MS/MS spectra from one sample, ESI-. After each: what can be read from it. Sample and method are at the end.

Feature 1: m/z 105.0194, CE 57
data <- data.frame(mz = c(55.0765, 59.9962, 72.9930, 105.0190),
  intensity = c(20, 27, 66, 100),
  assignment = c(NA, NA, "C2HO3- (CH4O lost)", "precursor"))
Result: Ion formula C3H5O4-; adduct and structure open. (p = 1.00). Elutes at 7.8 min.

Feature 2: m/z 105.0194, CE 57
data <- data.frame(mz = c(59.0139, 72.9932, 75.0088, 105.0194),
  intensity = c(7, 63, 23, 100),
  assignment = c("C2H3O2- (CH2O2 lost)", "C2HO3- (CH4O lost)", "C2H3O3- (CH2O lost)", "precursor"))
Result: Ion formula C3H5O4-; adduct and structure open. (p = 1.00). Elutes at 8.3 min.

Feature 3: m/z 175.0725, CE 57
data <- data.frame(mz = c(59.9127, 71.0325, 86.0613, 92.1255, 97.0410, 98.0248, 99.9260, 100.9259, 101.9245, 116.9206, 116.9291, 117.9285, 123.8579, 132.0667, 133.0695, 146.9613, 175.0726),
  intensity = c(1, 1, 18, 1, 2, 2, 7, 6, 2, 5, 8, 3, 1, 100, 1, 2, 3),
  assignment = c(NA, NA, "C4H8NO- (C2H3NO3 lost)", NA, NA, NA, NA, NA, NA, NA, NA, NA, NA, "C5H10NO3- (HNCO lost)", NA, NA, "precursor"))
Result: Likely formula C6H12N2O4 ([M-H]-, ion C6H11N2O4-). (p = 0.99). Elutes at 8.0 min.
Structure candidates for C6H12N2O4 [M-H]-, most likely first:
  NC(=O)OCCCC(N)C(=O)O (in silico): 0.09
  5-(carbamoylamino)-2-hydroxypentanoic acid, NC(=O)NCCCC(O)C(=O)O (in silico): 0.05
  none of these: 0.86

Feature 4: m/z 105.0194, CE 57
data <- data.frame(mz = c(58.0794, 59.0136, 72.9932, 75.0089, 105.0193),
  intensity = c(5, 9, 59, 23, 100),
  assignment = c(NA, "C2H3O2- (CH2O2 lost)", "C2HO3- (CH4O lost)", "C2H3O3- (CH2O lost)", "precursor"))
Result: Ion formula C3H5O4-; adduct and structure open. (p = 1.00). Elutes at 8.0 min.

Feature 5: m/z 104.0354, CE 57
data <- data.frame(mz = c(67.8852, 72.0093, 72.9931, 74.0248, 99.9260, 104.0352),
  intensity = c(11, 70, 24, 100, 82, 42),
  assignment = c(NA, "C2H2NO2- (CH4O lost)", "C2HO3- (CH5N lost)", "C2H4NO2- glycinate", NA, "precursor"))
Result: [M-H]- of C3H7NO3: SERINE, NC(CO)C(=O)O. Class: Carboxylic acids and derivatives. (p = 0.91). Elutes at 8.5 min.
Structure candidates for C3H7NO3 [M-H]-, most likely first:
  SERINE, NC(CO)C(=O)O: 0.91
  none of these: 0.09

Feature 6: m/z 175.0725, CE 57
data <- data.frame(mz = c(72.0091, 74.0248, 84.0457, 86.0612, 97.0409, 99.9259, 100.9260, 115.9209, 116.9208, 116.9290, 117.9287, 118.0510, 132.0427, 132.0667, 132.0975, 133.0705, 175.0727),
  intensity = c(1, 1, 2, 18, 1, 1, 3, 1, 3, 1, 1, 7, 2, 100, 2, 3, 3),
  assignment = c(NA, NA, NA, "C4H8NO- (C2H3NO3 lost)", NA, NA, NA, NA, NA, NA, NA, "C4H8NO3- (C2H3NO lost)", NA, "C5H10NO3- (HNCO lost)", NA, NA, "precursor"))
Result: Likely formula C6H12N2O4 ([M-H]-, ion C6H11N2O4-). (p = 0.99). Elutes at 8.2 min.
Structure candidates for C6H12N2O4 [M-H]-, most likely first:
  NC(=O)OCCCC(N)C(=O)O (in silico): 0.09
  5-(carbamoylamino)-2-hydroxypentanoic acid, NC(=O)NCCCC(O)C(=O)O (in silico): 0.05
  none of these: 0.86

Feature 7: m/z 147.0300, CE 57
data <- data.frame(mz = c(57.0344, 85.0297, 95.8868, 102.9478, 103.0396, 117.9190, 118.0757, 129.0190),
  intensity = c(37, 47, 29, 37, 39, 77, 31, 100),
  assignment = c("C3H5O- (C2H2O4 lost)", "C4H5O2- (CH2O3 lost)", NA, NA, "C4H7O3- (CO2 lost)", NA, NA, "C5H5O4- (H2O lost)"))
Result: Ion formula C5H7O5-; adduct and structure open. (p = 1.00). Elutes at 7.7 min.

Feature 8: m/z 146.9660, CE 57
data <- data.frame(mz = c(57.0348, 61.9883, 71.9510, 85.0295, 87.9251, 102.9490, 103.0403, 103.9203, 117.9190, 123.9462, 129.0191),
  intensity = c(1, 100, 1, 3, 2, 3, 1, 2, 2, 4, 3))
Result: Unassigned. Elutes at 8.3 min.

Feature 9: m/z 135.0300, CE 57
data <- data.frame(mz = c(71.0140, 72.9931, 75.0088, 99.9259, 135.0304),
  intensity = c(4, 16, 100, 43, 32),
  assignment = c("C3H3O2- (CH2O2 + H2O lost)", "C2HO3- (C2H6O2 lost)", "C2H3O3- (C2H4O2 lost)", NA, "precursor"))
Result: Ion formula C4H7O5-; adduct and structure open. (p = 1.00). Elutes at 8.5 min.

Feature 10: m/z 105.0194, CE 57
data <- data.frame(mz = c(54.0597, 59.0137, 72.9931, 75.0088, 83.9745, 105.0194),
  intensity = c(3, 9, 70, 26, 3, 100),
  assignment = c(NA, "C2H3O2- (CH2O2 lost)", "C2HO3- (CH4O lost)", "C2H3O3- (CH2O lost)", NA, "precursor"))
Result: Ion formula C3H5O4-; adduct and structure open. (p = 1.00). Elutes at 8.3 min.

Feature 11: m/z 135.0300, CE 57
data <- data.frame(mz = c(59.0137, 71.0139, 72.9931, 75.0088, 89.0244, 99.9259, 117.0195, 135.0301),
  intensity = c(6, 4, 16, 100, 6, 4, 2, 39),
  assignment = c("C2H3O2- acetate or sugar cross-ring ion", "C3H3O2- (CH2O2 + H2O lost)", "C2HO3- (C2H6O2 lost)", "C2H3O3- (C2H4O2 lost)", "C3H5O3- (CH2O2 lost)", NA, "C4H5O4- (H2O lost)", "precursor"))
Result: C4H8O5, seen as [M-H]-. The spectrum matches Threonic acid, O=C(O)C(O)C(O)CO (MSI level 2). Class: Organic oxygen compounds > Organooxygen compounds. Elutes at 8.6 min.

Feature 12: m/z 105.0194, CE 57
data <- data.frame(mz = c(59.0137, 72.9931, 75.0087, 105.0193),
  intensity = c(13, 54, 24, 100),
  assignment = c("C2H3O2- (CH2O2 lost)", "C2HO3- (CH4O lost)", "C2H3O3- (CH2O lost)", "precursor"))
Result: Ion formula C3H5O4-; adduct and structure open. (p = 1.00). Elutes at 7.9 min.

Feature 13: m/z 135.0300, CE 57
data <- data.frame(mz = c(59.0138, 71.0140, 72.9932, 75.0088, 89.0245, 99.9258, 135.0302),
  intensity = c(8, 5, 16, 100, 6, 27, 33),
  assignment = c("C2H3O2- acetate or sugar cross-ring ion", "C3H3O2- (CH2O2 + H2O lost)", "C2HO3- (C2H6O2 lost)", "C2H3O3- (C2H4O2 lost)", "C3H5O3- (CH2O2 lost)", NA, "precursor"))
Result: [M-H]- of Threonic acid (C4H8O5); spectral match. O=C(O)C(O)C(O)CO Regioisomers cannot be ruled out by MS2. Belongs to Organic oxygen compounds / Organooxygen compounds. Elutes at 8.7 min.

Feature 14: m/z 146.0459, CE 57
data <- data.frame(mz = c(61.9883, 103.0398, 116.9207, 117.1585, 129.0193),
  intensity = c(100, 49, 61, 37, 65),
  assignment = c(NA, "C4H7O3- (HNCO lost)", NA, NA, "C5H5O4- (NH3 lost)"))
Result: Ion formula C5H8NO4-; adduct and structure open. (p = 0.95). Elutes at 8.6 min.

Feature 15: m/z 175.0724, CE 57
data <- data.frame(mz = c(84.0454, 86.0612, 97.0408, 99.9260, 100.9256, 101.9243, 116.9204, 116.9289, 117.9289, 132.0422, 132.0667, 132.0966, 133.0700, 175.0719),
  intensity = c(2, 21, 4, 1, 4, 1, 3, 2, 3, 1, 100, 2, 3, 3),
  assignment = c(NA, "C4H8NO- (C2H3NO3 lost)", NA, NA, NA, NA, NA, NA, NA, NA, "C5H10NO3- (HNCO lost)", NA, NA, "precursor"))
Result: Likely formula C6H12N2O4 ([M-H]-, ion C6H11N2O4-). (p = 0.99). Elutes at 7.7 min.
Structure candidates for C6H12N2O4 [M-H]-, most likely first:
  NC(=O)OCCCC(N)C(=O)O (in silico): 0.09
  5-(carbamoylamino)-2-hydroxypentanoic acid, NC(=O)NCCCC(O)C(=O)O (in silico): 0.05
  none of these: 0.86

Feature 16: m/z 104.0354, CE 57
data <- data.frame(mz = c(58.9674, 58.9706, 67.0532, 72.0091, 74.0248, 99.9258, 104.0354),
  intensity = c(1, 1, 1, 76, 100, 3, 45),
  assignment = c(NA, NA, NA, "C2H2NO2- (CH4O lost)", "C2H4NO2- (CH2O lost)", NA, "precursor"))
Result: Ion formula C3H6NO3-; adduct and structure open. Class: Carboxylic acids and derivatives. (p = 1.00). Elutes at 8.7 min.

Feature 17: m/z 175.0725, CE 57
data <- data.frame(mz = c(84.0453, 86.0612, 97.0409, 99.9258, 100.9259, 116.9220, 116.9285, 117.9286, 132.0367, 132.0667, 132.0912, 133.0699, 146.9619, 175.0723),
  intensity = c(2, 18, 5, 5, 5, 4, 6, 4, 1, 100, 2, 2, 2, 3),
  assignment = c(NA, "C4H8NO- (C2H3NO3 lost)", "C4H5N2O- (C2H6O3 lost)", NA, NA, NA, NA, NA, NA, "C5H10NO3- (HNCO lost)", NA, NA, NA, "precursor"))
Result: Likely formula C6H12N2O4 ([M-H]-, ion C6H11N2O4-). (p = 0.99). Elutes at 7.9 min.
Structure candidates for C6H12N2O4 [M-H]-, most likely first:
  NC(=O)OCCCC(N)C(=O)O (in silico): 0.09
  5-(carbamoylamino)-2-hydroxypentanoic acid, NC(=O)NCCCC(O)C(=O)O (in silico): 0.05
  none of these: 0.86

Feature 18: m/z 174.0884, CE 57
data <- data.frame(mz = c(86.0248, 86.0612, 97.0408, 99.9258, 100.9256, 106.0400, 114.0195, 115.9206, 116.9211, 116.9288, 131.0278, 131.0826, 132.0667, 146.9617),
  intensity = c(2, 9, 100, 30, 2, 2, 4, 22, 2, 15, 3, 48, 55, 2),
  assignment = c(NA, "C4H8NO- (C2H4N2O2 lost)", "C4H5N2O- (C2H7NO2 lost)", NA, NA, NA, "C4H4NO3- (C2H8N2 lost)", NA, NA, NA, NA, "C5H11N2O2- (HNCO lost)", "C5H10NO3- (CH2N2 lost)", NA))
Result: Likely formula C6H13N3O3 ([M-H]-, ion C6H12N3O3-). (p = 0.97). Elutes at 8.6 min.
Structure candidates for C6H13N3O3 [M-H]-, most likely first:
  Citrulline, NC(=O)NCCCC(N)C(=O)O: 0.10
  5-Guanidino-2-hydroxypentanoic acid, N=C(N)NCCCC(O)C(=O)O: 0.08
  N=C(N)OCCCC(N)C(=O)O: 0.04
  none of these: 0.78

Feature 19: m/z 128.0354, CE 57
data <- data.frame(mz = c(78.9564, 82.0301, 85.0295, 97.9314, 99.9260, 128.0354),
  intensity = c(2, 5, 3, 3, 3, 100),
  assignment = c(NA, "C4H4NO- (CH2O2 lost)", "C4H5O2- (HNCO lost)", NA, NA, "precursor"))
Result: Ion formula C5H6NO3-; adduct and structure open. (p = 1.00). Elutes at 7.8 min.

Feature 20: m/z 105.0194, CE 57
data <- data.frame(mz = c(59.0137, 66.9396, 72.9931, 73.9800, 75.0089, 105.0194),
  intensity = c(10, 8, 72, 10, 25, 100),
  assignment = c("C2H3O2- (CH2O2 lost)", NA, "C2HO3- (CH4O lost)", NA, "C2H3O3- (CH2O lost)", "precursor"))
Result: Ion formula C3H5O4-; adduct and structure open. (p = 1.00). Elutes at 8.1 min.

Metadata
Species named by the depositors: Eggerthella lenta
MS platform: Thermo Q Exactive HF hybrid Orbitrap
This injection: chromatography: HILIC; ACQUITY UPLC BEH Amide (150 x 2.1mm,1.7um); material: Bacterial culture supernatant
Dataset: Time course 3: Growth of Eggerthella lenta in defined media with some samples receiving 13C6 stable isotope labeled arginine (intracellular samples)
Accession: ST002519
